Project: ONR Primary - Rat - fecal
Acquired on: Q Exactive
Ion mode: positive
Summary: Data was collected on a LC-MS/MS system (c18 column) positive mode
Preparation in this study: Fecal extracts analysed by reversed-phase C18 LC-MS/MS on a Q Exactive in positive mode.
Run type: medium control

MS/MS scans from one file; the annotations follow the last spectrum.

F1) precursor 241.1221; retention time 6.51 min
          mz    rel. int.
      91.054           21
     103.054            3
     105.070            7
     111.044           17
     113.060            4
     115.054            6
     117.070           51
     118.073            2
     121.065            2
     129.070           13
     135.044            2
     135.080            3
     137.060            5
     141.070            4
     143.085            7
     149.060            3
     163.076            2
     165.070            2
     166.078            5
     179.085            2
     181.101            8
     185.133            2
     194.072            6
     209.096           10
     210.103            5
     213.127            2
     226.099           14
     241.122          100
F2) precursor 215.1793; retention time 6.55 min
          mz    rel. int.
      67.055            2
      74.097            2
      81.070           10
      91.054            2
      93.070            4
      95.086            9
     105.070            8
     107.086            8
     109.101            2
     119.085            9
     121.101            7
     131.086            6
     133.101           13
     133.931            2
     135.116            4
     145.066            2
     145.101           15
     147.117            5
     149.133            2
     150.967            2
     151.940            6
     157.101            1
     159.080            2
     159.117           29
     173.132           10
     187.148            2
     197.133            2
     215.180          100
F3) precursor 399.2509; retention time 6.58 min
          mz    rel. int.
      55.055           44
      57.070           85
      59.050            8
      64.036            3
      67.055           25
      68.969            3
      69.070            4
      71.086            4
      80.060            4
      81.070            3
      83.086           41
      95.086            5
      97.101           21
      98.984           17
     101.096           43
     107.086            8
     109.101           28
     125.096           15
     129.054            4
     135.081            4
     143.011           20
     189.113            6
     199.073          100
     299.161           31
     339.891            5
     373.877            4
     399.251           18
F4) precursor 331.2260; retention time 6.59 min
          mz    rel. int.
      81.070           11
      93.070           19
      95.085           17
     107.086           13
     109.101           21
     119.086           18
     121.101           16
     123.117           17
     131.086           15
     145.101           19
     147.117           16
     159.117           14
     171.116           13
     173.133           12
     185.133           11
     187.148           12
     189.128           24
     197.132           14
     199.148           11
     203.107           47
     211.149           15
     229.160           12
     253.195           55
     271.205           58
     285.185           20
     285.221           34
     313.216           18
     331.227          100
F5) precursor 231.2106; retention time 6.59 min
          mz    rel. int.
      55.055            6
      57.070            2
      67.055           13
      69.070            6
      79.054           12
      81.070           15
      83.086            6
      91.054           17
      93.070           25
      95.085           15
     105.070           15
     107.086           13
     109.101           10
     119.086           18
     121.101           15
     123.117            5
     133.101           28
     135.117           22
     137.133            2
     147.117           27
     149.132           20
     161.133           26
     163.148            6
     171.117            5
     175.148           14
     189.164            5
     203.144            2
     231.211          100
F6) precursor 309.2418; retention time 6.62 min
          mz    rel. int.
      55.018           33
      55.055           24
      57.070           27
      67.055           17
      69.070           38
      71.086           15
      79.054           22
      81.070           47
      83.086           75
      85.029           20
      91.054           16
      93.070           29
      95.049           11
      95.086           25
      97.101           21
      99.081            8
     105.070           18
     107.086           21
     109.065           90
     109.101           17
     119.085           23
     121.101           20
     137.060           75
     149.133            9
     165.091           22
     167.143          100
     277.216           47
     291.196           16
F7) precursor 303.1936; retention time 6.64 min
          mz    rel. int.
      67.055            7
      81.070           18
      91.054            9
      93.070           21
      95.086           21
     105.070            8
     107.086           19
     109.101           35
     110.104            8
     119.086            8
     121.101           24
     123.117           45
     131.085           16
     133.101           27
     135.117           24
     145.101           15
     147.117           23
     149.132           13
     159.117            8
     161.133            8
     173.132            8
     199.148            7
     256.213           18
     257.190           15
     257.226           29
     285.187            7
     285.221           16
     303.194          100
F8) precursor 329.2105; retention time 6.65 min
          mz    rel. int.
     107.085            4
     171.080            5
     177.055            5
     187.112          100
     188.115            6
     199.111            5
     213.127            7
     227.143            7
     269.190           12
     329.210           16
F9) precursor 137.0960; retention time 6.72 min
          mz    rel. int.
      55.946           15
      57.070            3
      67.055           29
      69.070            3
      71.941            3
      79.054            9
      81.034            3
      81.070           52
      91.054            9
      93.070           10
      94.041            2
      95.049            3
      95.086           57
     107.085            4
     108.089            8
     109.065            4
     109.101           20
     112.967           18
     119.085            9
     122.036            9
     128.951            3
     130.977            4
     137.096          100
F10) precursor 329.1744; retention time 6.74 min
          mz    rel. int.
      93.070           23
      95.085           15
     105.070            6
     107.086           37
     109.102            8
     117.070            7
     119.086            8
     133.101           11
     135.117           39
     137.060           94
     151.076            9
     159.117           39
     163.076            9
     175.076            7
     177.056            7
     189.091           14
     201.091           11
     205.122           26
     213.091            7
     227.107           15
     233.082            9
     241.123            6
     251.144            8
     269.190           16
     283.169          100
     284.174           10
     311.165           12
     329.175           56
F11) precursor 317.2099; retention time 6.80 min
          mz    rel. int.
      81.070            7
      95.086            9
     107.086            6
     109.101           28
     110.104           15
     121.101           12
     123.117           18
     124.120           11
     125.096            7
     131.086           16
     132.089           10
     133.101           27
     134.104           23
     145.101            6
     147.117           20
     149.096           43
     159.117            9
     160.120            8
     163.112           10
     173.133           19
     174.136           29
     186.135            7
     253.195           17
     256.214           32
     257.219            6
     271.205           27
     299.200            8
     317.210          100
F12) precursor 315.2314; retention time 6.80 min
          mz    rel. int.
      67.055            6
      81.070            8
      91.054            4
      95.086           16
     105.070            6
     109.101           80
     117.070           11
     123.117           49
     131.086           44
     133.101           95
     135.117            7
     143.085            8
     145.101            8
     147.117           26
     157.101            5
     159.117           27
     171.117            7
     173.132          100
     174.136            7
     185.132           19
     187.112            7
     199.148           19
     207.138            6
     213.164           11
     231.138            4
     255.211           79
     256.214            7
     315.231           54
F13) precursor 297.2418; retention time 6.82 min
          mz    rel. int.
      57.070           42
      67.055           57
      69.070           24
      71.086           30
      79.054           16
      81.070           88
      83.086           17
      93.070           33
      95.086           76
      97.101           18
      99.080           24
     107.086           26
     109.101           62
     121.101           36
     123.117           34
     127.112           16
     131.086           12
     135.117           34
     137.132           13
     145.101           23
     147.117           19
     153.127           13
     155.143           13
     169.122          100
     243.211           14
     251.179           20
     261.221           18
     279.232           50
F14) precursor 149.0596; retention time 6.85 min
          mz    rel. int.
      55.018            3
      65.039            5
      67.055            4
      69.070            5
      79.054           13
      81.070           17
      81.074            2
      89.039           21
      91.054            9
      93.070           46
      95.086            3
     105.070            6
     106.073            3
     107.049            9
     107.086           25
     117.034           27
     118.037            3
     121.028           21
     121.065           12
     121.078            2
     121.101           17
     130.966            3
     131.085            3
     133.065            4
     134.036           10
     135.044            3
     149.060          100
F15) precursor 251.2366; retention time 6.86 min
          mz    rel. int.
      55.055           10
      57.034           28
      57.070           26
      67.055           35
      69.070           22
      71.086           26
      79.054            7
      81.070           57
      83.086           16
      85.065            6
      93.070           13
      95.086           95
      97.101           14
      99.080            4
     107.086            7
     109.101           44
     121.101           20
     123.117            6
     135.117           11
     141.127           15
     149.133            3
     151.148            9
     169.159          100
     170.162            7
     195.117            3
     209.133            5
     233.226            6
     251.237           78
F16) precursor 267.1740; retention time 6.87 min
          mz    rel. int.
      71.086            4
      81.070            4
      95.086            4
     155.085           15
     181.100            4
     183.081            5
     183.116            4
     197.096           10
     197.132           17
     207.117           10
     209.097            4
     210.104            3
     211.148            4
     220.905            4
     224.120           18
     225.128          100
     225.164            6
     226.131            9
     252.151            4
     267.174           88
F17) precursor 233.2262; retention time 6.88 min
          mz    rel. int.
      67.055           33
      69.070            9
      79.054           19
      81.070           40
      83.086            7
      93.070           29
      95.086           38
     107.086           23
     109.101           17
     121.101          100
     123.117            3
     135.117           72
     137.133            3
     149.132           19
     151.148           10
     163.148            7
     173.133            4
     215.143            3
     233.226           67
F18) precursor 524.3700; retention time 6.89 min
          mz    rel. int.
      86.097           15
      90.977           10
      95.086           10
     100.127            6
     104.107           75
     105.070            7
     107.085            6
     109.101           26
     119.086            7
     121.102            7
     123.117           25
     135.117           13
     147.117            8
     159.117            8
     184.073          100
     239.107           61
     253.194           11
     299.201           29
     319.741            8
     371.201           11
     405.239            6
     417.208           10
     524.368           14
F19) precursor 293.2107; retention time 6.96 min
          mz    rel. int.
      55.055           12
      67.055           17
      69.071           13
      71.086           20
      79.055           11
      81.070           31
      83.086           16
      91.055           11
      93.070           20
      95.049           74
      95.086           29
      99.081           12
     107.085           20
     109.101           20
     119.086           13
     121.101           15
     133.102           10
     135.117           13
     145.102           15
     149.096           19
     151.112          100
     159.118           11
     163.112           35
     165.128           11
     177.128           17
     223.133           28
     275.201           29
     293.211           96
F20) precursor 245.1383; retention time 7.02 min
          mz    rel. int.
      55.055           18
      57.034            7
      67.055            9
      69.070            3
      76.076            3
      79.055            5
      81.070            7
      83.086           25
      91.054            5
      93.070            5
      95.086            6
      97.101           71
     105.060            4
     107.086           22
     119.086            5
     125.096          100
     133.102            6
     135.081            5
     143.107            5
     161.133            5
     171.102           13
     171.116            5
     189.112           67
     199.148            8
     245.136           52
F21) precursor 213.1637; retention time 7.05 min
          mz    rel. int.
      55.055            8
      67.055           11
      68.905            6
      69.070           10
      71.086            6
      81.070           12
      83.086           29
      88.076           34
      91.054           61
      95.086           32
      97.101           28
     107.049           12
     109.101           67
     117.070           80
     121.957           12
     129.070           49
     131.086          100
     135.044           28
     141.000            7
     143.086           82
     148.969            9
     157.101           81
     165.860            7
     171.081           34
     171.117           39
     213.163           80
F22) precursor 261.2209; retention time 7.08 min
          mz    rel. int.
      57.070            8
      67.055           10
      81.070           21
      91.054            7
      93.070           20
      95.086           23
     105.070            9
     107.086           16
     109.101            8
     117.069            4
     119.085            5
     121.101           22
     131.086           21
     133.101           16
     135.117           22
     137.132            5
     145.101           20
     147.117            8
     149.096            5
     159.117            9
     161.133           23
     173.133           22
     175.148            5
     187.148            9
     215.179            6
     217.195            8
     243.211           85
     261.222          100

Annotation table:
F1 (241.1221): The ion is C16H17O2+.
Fragment ions: 91.054: C7H7+ (C9H10O2 lost) | 103.054: C8H7+ (C8H10O2 lost) | 105.070: C8H9+ (C8H8O2 lost) | 111.044: C6H7O2+ (C10H10 lost) | 113.060: C6H9O2+ (C10H8 lost) | 115.054: C9H7+ (C7H10O2 lost) | 117.070: C9H9+ (C7H8O2 lost) | 121.065: C8H9O+ (C8H8O lost) | 129.070: C10H9+ (C6H8O2 lost) | 135.080: C9H11O+ (C7H6O lost) | 137.060: C8H9O2+ (C8H8 lost) | 141.070: C11H9+ (C5H8O2 lost) | 143.085: C11H11+ (C5H6O2 lost) | 149.060: C9H9O2+ (C7H8 lost) | 163.076: C10H11O2+ (C6H6 lost) | 179.085: C14H11+ (C2H6O2 lost) | 181.101: C14H13+ (C2H4O2 lost) | 185.133: C14H17+ (C2O2 lost) | 194.072: C14H10O+• | 209.096: C15H13O+ (CH4O lost) | 210.103: C15H14O+• | 213.127: C15H17O+ (CO lost) | 226.099: C15H14O2+• | 241.122: C16H17O2+ precursor
F2 (215.1793): The ion is C16H23+.
Fragment ions: 67.055: C5H7+ (C11H16 lost) | 81.070: C6H9+ (C10H14 lost) | 91.054: C7H7+ (C9H16 lost) | 93.070: C7H9+ (C9H14 lost) | 95.086: C7H11+ (C9H12 lost) | 105.070: C8H9+ (C8H14 lost) | 107.086: C8H11+ (C8H12 lost) | 109.101: C8H13+ (C8H10 lost) | 119.085: C9H11+ (C7H12 lost) | 121.101: C9H13+ (C7H10 lost) | 131.086: C10H11+ (C6H12 lost) | 133.101: C10H13+ (C6H10 lost) | 135.116: C10H15+ (C6H8 lost) | 145.101: C11H13+ (C5H10 lost) | 147.117: C11H15+ (C5H8 lost) | 149.133: C11H17+ (C5H6 lost) | 157.101: C12H13+ (C4H10 lost) | 159.117: C12H15+ (C4H8 lost) | 173.132: C13H17+ (C3H6 lost) | 187.148: C14H19+ (C2H4 lost) | 215.180: C16H23+ precursor
F3 (399.2509): [M+H]+ of C18H39O7P: Tri(butoxyethyl)phosphate, CCCCOCCOP(=O)(OCCOCCCC)OCCOCCCC. Likely class: Organic phosphoric acids and derivatives.
Possible structures for C18H39O7P [M+H]+ (probability): 0.94 Tri(butoxyethyl)phosphate, CCCCOCCOP(=O)(OCCOCCCC)OCCOCCCC | 0.06 none of these
Fragment ions: 55.055: C4H7+ | 57.070: C4H9+ | 59.050: C3H7O+ | 67.055: C5H7+ | 69.070: C5H9+ | 71.086: C5H11+ | 83.086: C6H11+ | 95.086: C7H11+ | 97.101: C7H13+ | 98.984: H4O4P+ | 101.096: C6H13O+ | 107.086: C8H11+ | 109.101: C8H13+ | 125.096: C8H13O+ | 129.054: C6H9O3+ | 135.081: C9H11O+ | 143.011: C2H8O5P+ | 189.113: C9H17O4+ | 199.073: C6H16O5P+ | 299.161: C12H28O6P+ (C6H12O lost) | 399.251: C18H40O7P+ precursor
F4 (331.2260): Likely formula C21H30O3 ([M+H]+, ion C21H31O3+). Likely class: Prenol lipids.
Possible structures for C21H30O3 [M+H]+ (probability): 0.08 COC(=O)C1(C)CCCC2(C)C3CC4C(=O)CC3(C=C4C)CCC12 | 0.04 15-Oxo-kaur-16-en-19-oic acid methyl ester, C=C1C(=O)C23CCC4C(C)(C(=O)OC)CCCC4(C)C2CCC1C3 | 0.88 none of these
Fragment ions: 81.070: C6H9+ | 93.070: C7H9+ | 95.085: C7H11+ | 107.086: C8H11+ | 109.101: C8H13+ | 119.086: C9H11+ | 121.101: C9H13+ | 123.117: C9H15+ | 131.086: C10H11+ | 145.101: C11H13+ (C10H18O3 lost) | 147.117: C11H15+ (C10H16O3 lost) | 159.117: C12H15+ (C9H16O3 lost) | 171.116: C13H15+ (C8H16O3 lost) | 173.133: C13H17+ (C8H14O3 lost) | 185.133: C14H17+ (C7H14O3 lost) | 187.148: C14H19+ (C7H12O3 lost) | 189.128: C13H17O+ (C8H14O2 lost) | 197.132: C15H17+ (C6H14O3 lost) | 199.148: C15H19+ (C6H12O3 lost) | 203.107: C13H15O2+ (C8H16O lost) | 211.149: C16H19+ (C5H12O3 lost) | 253.195: C19H25+ (C2H6O3 lost) | 271.205: C19H27O+ (C2H4O2 lost) | 285.185: C19H25O2+ (C2H6O lost) | 285.221: C20H29O+ (CH2O2 lost) | 313.216: C21H29O2+ (H2O lost) | 331.227: C21H31O3+ precursor
F5 (231.2106): The ion is C17H27+.
Fragment ions: 55.055: C4H7+ (C13H20 lost) | 57.070: C4H9+ (C13H18 lost) | 67.055: C5H7+ (C12H20 lost) | 69.070: C5H9+ (C12H18 lost) | 79.054: C6H7+ (C11H20 lost) | 81.070: C6H9+ (C11H18 lost) | 83.086: C6H11+ (C11H16 lost) | 91.054: C7H7+ (C10H20 lost) | 93.070: C7H9+ (C10H18 lost) | 95.085: C7H11+ (C10H16 lost) | 105.070: C8H9+ (C9H18 lost) | 107.086: C8H11+ (C9H16 lost) | 109.101: C8H13+ (C9H14 lost) | 119.086: C9H11+ (C8H16 lost) | 121.101: C9H13+ (C8H14 lost) | 123.117: C9H15+ (C8H12 lost) | 133.101: C10H13+ (C7H14 lost) | 135.117: C10H15+ (C7H12 lost) | 137.133: C10H17+ (C7H10 lost) | 147.117: C11H15+ (C6H12 lost) | 149.132: C11H17+ (C6H10 lost) | 161.133: C12H17+ (C5H10 lost) | 163.148: C12H19+ (C5H8 lost) | 175.148: C13H19+ (C4H8 lost) | 189.164: C14H21+ (C3H6 lost) | 231.211: C17H27+ precursor
F6 (309.2418): Likely formula C19H32O3 ([M+H]+, ion C19H33O3+).
Fragment ions: 55.018: C3H3O+ | 55.055: C4H7+ | 57.070: C4H9+ | 67.055: C5H7+ | 69.070: C5H9+ | 71.086: C5H11+ | 79.054: C6H7+ | 81.070: C6H9+ | 83.086: C6H11+ | 85.029: C4H5O2+ | 91.054: C7H7+ | 93.070: C7H9+ | 95.049: C6H7O+ | 95.086: C7H11+ | 97.101: C7H13+ | 99.081: C6H11O+ | 105.070: C8H9+ | 107.086: C8H11+ | 109.065: C7H9O+ | 109.101: C8H13+ | 119.085: C9H11+ (C10H22O3 lost) | 121.101: C9H13+ (C10H20O3 lost) | 137.060: C8H9O2+ (C11H24O lost) | 149.133: C11H17+ (C8H16O3 lost) | 165.091: C10H13O2+ (C9H20O lost) | 167.143: C11H19O+ (C8H14O2 lost) | 277.216: C18H29O2+ (CH4O lost)
F7 (303.1936): The ion is C19H27O3+.
Fragment ions: 67.055: C5H7+ | 81.070: C6H9+ | 91.054: C7H7+ | 93.070: C7H9+ | 95.086: C7H11+ | 105.070: C8H9+ (C11H18O3 lost) | 107.086: C8H11+ (C11H16O3 lost) | 109.101: C8H13+ (C11H14O3 lost) | 119.086: C9H11+ (C10H16O3 lost) | 121.101: C9H13+ (C10H14O3 lost) | 123.117: C9H15+ (C10H12O3 lost) | 131.085: C10H11+ (C9H16O3 lost) | 133.101: C10H13+ (C9H14O3 lost) | 135.117: C10H15+ (C9H12O3 lost) | 145.101: C11H13+ (C8H14O3 lost) | 147.117: C11H15+ (C8H12O3 lost) | 149.132: C11H17+ (C8H10O3 lost) | 159.117: C12H15+ (C7H12O3 lost) | 161.133: C12H17+ (C7H10O3 lost) | 173.132: C13H17+ (C6H10O3 lost) | 199.148: C15H19+ (C4H8O3 lost) | 257.190: C18H25O+ (CH2O2 lost) | 303.194: C19H27O3+ precursor
F8 (329.2105): The ion is C21H29O3+. Likely class: Prenol lipids.
Fragment ions: 171.080: C12H11O+ (C9H18O2 lost) | 177.055: C10H9O3+ (C11H20 lost) | 187.112: C13H15O+ (C8H14O2 lost) | 199.111: C14H15O+ (C7H14O2 lost) | 213.127: C15H17O+ (C6H12O2 lost) | 227.143: C16H19O+ (C5H10O2 lost) | 269.190: C19H25O+ (C2H4O2 lost) | 329.210: C21H29O3+ precursor
F9 (137.0960): The ion is C9H13O+.
Fragment ions: 57.070: C4H9+ (C5H4O lost) | 67.055: C5H7+ (C4H6O lost) | 69.070: C5H9+ (C4H4O lost) | 79.054: C6H7+ (C3H6O lost) | 81.034: C5H5O+ (C4H8 lost) | 81.070: C6H9+ (C3H4O lost) | 91.054: C7H7+ (C2H6O lost) | 93.070: C7H9+ (C2H4O lost) | 95.049: C6H7O+ (C3H6 lost) | 95.086: C7H11+ (C2H2O lost) | 107.085: C8H11+ (CH2O lost) | 109.065: C7H9O+ (C2H4 lost) | 109.101: C8H13+ (CO lost) | 119.085: C9H11+ (H2O lost) | 137.096: C9H13O+ precursor
F10 (329.1744): The ion is C20H25O4+.
Fragment ions: 93.070: C7H9+ | 95.085: C7H11+ | 105.070: C8H9+ | 107.086: C8H11+ | 109.102: C8H13+ | 117.070: C9H9+ | 119.086: C9H11+ | 133.101: C10H13+ (C10H12O4 lost) | 135.117: C10H15+ (C10H10O4 lost) | 137.060: C8H9O2+ (C12H16O2 lost) | 151.076: C9H11O2+ (C11H14O2 lost) | 159.117: C12H15+ (C8H10O4 lost) | 163.076: C10H11O2+ (C10H14O2 lost) | 175.076: C11H11O2+ (C9H14O2 lost) | 189.091: C12H13O2+ (C8H12O2 lost) | 201.091: C13H13O2+ (C7H12O2 lost) | 205.122: C13H17O2+ (C7H8O2 lost) | 213.091: C14H13O2+ (C6H12O2 lost) | 227.107: C15H15O2+ (C5H10O2 lost) | 233.082: C13H13O4+ (C7H12 lost) | 241.123: C16H17O2+ (C4H8O2 lost) | 251.144: C18H19O+ (C2H6O3 lost) | 283.169: C19H23O2+ (CH2O2 lost) | 311.165: C20H23O3+ (H2O lost) | 329.175: C20H25O4+ precursor
F11 (317.2099): The ion is C20H29O3+.
Fragment ions: 81.070: C6H9+ | 95.086: C7H11+ | 107.086: C8H11+ | 109.101: C8H13+ | 121.101: C9H13+ (C11H16O3 lost) | 123.117: C9H15+ (C11H14O3 lost) | 125.096: C8H13O+ (C12H16O2 lost) | 131.086: C10H11+ (C10H18O3 lost) | 133.101: C10H13+ (C10H16O3 lost) | 145.101: C11H13+ (C9H16O3 lost) | 147.117: C11H15+ (C9H14O3 lost) | 149.096: C10H13O+ (C10H16O2 lost) | 159.117: C12H15+ (C8H14O3 lost) | 163.112: C11H15O+ (C9H14O2 lost) | 173.133: C13H17+ (C7H12O3 lost) | 253.195: C19H25+ (CH2O2 + H2O lost) | 271.205: C19H27O+ (CH2O2 lost) | 299.200: C20H27O2+ (H2O lost) | 317.210: C20H29O3+ precursor
F12 (315.2314): Likely formula C21H30O2 ([M+H]+, ion C21H31O2+). Likely class: Prenol lipids.
Possible structures for C21H30O2 [M+H]+ (probability): 0.28 Methyl dehydroabietate, COC(=O)C1(C)CCCC2(C)c3ccc(C(C)C)cc3CCC12 | 0.03 Cc1cc2c(cc1C(C)C)CCC1C(C)(C(=O)O)CCCC21C | 0.69 none of these
Fragment ions: 67.055: C5H7+ | 81.070: C6H9+ | 91.054: C7H7+ | 95.086: C7H11+ | 105.070: C8H9+ | 109.101: C8H13+ | 117.070: C9H9+ (C12H22O2 lost) | 123.117: C9H15+ (C12H16O2 lost) | 131.086: C10H11+ (C11H20O2 lost) | 133.101: C10H13+ (C11H18O2 lost) | 135.117: C10H15+ (C11H16O2 lost) | 143.085: C11H11+ (C10H20O2 lost) | 145.101: C11H13+ (C10H18O2 lost) | 147.117: C11H15+ (C10H16O2 lost) | 157.101: C12H13+ (C9H18O2 lost) | 159.117: C12H15+ (C9H16O2 lost) | 171.117: C13H15+ (C8H16O2 lost) | 173.132: C13H17+ (C8H14O2 lost) | 185.132: C14H17+ (C7H14O2 lost) | 187.112: C13H15O+ (C8H16O lost) | 199.148: C15H19+ (C6H12O2 lost) | 207.138: C13H19O2+ (C8H12 lost) | 213.164: C16H21+ (C5H10O2 lost) | 231.138: C15H19O2+ (C6H12 lost) | 255.211: C19H27+ (C2H4O2 lost) | 315.231: C21H31O2+ precursor
F13 (297.2418): The ion is C18H33O3+.
Fragment ions: 57.070: C4H9+ | 67.055: C5H7+ | 69.070: C5H9+ | 71.086: C5H11+ | 79.054: C6H7+ | 81.070: C6H9+ | 83.086: C6H11+ | 93.070: C7H9+ | 95.086: C7H11+ | 97.101: C7H13+ | 99.080: C6H11O+ (C12H22O2 lost) | 107.086: C8H11+ (C10H22O3 lost) | 109.101: C8H13+ (C10H20O3 lost) | 121.101: C9H13+ (C9H20O3 lost) | 123.117: C9H15+ (C9H18O3 lost) | 127.112: C8H15O+ (C10H18O2 lost) | 131.086: C10H11+ (C8H22O3 lost) | 135.117: C10H15+ (C8H18O3 lost) | 137.132: C10H17+ (C8H16O3 lost) | 145.101: C11H13+ (C7H20O3 lost) | 147.117: C11H15+ (C7H18O3 lost) | 153.127: C10H17O+ (C8H16O2 lost) | 155.143: C10H19O+ (C8H14O2 lost) | 169.122: C10H17O2+ (C8H16O lost) | 243.211: C18H27+ (3 H2O lost) | 261.221: C18H29O+ (2 H2O lost) | 279.232: C18H31O2+ (H2O lost)
F14 (149.0596): The ion is C9H9O2+.
Possible structures for C9H10O3 [M+H-H2O]+ (probability): 0.08 Acetovanillone, COc1cc(C(C)=O)ccc1O | 0.04 Homovanillin, COc1cc(CC=O)ccc1O | 0.88 none of these
Fragment ions: 55.018: C3H3O+ (C6H6O lost) | 65.039: C5H5+ (C4H4O2 lost) | 67.055: C5H7+ (C4H2O2 lost) | 79.054: C6H7+ (C3H2O2 lost) | 89.039: C7H5+ (C2H4O2 lost) | 91.054: C7H7+ (C2H2O2 lost) | 93.070: C7H9+ (C2O2 lost) | 105.070: C8H9+ (CO2 lost) | 107.049: C7H7O+ (C2H2O lost) | 117.034: C8H5O+ (CH4O lost) | 121.028: C7H5O2+ (C2H4 lost) | 121.065: C8H9O+ (CO lost) | 134.036: C8H6O2+• | 135.044: C8H7O2+ (CH2 lost) | 149.060: C9H9O2+ precursor
F15 (251.2366): The ion is C17H31O+. Likely class: Organooxygen compounds.
Fragment ions: 55.055: C4H7+ (C13H24O lost) | 57.034: C3H5O+ (C14H26 lost) | 57.070: C4H9+ (C13H22O lost) | 67.055: C5H7+ (C12H24O lost) | 69.070: C5H9+ (C12H22O lost) | 71.086: C5H11+ (C12H20O lost) | 79.054: C6H7+ (C11H24O lost) | 81.070: C6H9+ (C11H22O lost) | 83.086: C6H11+ (C11H20O lost) | 85.065: C5H9O+ (C12H22 lost) | 93.070: C7H9+ (C10H22O lost) | 95.086: C7H11+ (C10H20O lost) | 97.101: C7H13+ (C10H18O lost) | 107.086: C8H11+ (C9H20O lost) | 109.101: C8H13+ (C9H18O lost) | 121.101: C9H13+ (C8H18O lost) | 123.117: C9H15+ (C8H16O lost) | 135.117: C10H15+ (C7H16O lost) | 141.127: C9H17O+ (C8H14 lost) | 151.148: C11H19+ (C6H12O lost) | 169.159: C11H21O+ (C6H10 lost) | 233.226: C17H29+ (H2O lost) | 251.237: C17H31O+ precursor
F16 (267.1740): The ion is C19H23O+.
Fragment ions: 155.085: C12H11+ (C7H12O lost) | 181.100: C14H13+ (C5H10O lost) | 183.081: C13H11O+ (C6H12 lost) | 183.116: C14H15+ (C5H8O lost) | 197.096: C14H13O+ (C5H10 lost) | 197.132: C15H17+ (C4H6O lost) | 207.117: C16H15+ (C3H8O lost) | 224.120: C16H16O+• | 225.128: C16H17O+ (C3H6 lost) | 225.164: C17H21+ (C2H2O lost) | 267.174: C19H23O+ precursor
F17 (233.2262): The ion is C17H29+.
Fragment ions: 67.055: C5H7+ (C12H22 lost) | 69.070: C5H9+ (C12H20 lost) | 79.054: C6H7+ (C11H22 lost) | 81.070: C6H9+ (C11H20 lost) | 83.086: C6H11+ (C11H18 lost) | 93.070: C7H9+ (C10H20 lost) | 95.086: C7H11+ (C10H18 lost) | 107.086: C8H11+ (C9H18 lost) | 109.101: C8H13+ (C9H16 lost) | 121.101: C9H13+ (C8H16 lost) | 135.117: C10H15+ (C7H14 lost) | 149.132: C11H17+ (C6H12 lost) | 151.148: C11H19+ (C6H10 lost) | 163.148: C12H19+ (C5H10 lost) | 233.226: C17H29+ precursor
F18 (524.3700): Level 3: LPC 18:0 | C26H54NO7P | [M+H]+. The spectrum gives chain length, not branching or attachment site.
Fragment ions: 86.097: C5H12N+ | 95.086: C7H11+ | 104.107: C5H14NO+ | 105.070: C8H9+ | 107.085: C8H11+ | 109.101: C8H13+ | 119.086: C9H11+ | 121.102: C9H13+ | 123.117: C9H15+ | 135.117: C10H15+ | 147.117: C11H15+ | 159.117: C12H15+ | 184.073: C5H15NO4P+ | 253.194: C19H25+ | 524.368: C26H55NO7P+ precursor
F19 (293.2107): The ion is C18H29O3+.
Fragment ions: 55.055: C4H7+ | 67.055: C5H7+ | 69.071: C5H9+ | 71.086: C5H11+ | 79.055: C6H7+ | 81.070: C6H9+ | 83.086: C6H11+ | 91.055: C7H7+ | 93.070: C7H9+ | 95.049: C6H7O+ (C12H22O2 lost) | 95.086: C7H11+ (C11H18O3 lost) | 99.081: C6H11O+ (C12H18O2 lost) | 107.085: C8H11+ (C10H18O3 lost) | 109.101: C8H13+ (C10H16O3 lost) | 119.086: C9H11+ (C9H18O3 lost) | 121.101: C9H13+ (C9H16O3 lost) | 133.102: C10H13+ (C8H16O3 lost) | 135.117: C10H15+ (C8H14O3 lost) | 145.102: C11H13+ (C7H16O3 lost) | 149.096: C10H13O+ (C8H16O2 lost) | 151.112: C10H15O+ (C8H14O2 lost) | 159.118: C12H15+ (C6H14O3 lost) | 163.112: C11H15O+ (C7H14O2 lost) | 165.128: C11H17O+ (C7H12O2 lost) | 177.128: C12H17O+ (C6H12O2 lost) | 223.133: C13H19O3+ (C5H10 lost) | 275.201: C18H27O2+ (H2O lost) | 293.211: C18H29O3+ precursor
F20 (245.1383): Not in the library, but it fragments like Diethyl 2-methyl-3-oxosuccinate (CCOC(=O)C(=O)C(C)C(=O)OCC) offset by +42.0470 = +C3H6. Formula C12H20O5, [M+H]+. Treat the relationship as a lead only.
Fragment ions: 55.055: C4H7+ (C8H14O5 lost) | 57.034: C3H5O+ (C9H16O4 lost) | 67.055: C5H7+ (C7H14O5 lost) | 69.070: C5H9+ (C7H12O5 lost) | 79.055: C6H7+ (C6H14O5 lost) | 81.070: C6H9+ (C6H12O5 lost) | 83.086: C6H11+ (C6H10O5 lost) | 93.070: C7H9+ (C5H12O5 lost) | 97.101: C7H13+ (C5H8O5 lost) | 107.086: C8H11+ (C4H10O5 lost) | 125.096: C8H13O+ (C4H8O4 lost) | 135.081: C9H11O+ (C3H10O4 lost) | 171.102: C9H15O3+ (C3H6O2 lost) | 189.112: C9H17O4+ (C3H4O lost) | 245.136: C12H21O5+ precursor
F21 (213.1637): The ion is C16H21+.
Fragment ions: 55.055: C4H7+ (C12H14 lost) | 67.055: C5H7+ (C11H14 lost) | 69.070: C5H9+ (C11H12 lost) | 71.086: C5H11+ (C11H10 lost) | 81.070: C6H9+ (C10H12 lost) | 83.086: C6H11+ (C10H10 lost) | 91.054: C7H7+ (C9H14 lost) | 95.086: C7H11+ (C9H10 lost) | 97.101: C7H13+ (C9H8 lost) | 109.101: C8H13+ (C8H8 lost) | 117.070: C9H9+ (C7H12 lost) | 129.070: C10H9+ (C6H12 lost) | 131.086: C10H11+ (C6H10 lost) | 143.086: C11H11+ (C5H10 lost) | 157.101: C12H13+ (C4H8 lost) | 171.117: C13H15+ (C3H6 lost) | 213.163: C16H21+ precursor
F22 (261.2209): The ion is C18H29O+. Likely class: Fatty Acyls.
Fragment ions: 57.070: C4H9+ | 67.055: C5H7+ (C13H22O lost) | 81.070: C6H9+ (C12H20O lost) | 91.054: C7H7+ (C11H22O lost) | 93.070: C7H9+ (C11H20O lost) | 95.086: C7H11+ (C11H18O lost) | 105.070: C8H9+ (C10H20O lost) | 107.086: C8H11+ (C10H18O lost) | 109.101: C8H13+ (C10H16O lost) | 117.069: C9H9+ (C9H20O lost) | 119.085: C9H11+ (C9H18O lost) | 121.101: C9H13+ (C9H16O lost) | 131.086: C10H11+ (C8H18O lost) | 133.101: C10H13+ (C8H16O lost) | 135.117: C10H15+ (C8H14O lost) | 137.132: C10H17+ (C8H12O lost) | 145.101: C11H13+ (C7H16O lost) | 147.117: C11H15+ (C7H14O lost) | 149.096: C10H13O+ (C8H16 lost) | 159.117: C12H15+ (C6H14O lost) | 161.133: C12H17+ (C6H12O lost) | 173.133: C13H17+ (C5H12O lost) | 175.148: C13H19+ (C5H10O lost) | 187.148: C14H19+ (C4H10O lost) | 215.179: C16H23+ (C2H6O lost) | 217.195: C16H25+ (C2H4O lost) | 243.211: C18H27+ (H2O lost) | 261.222: C18H29O+ precursor
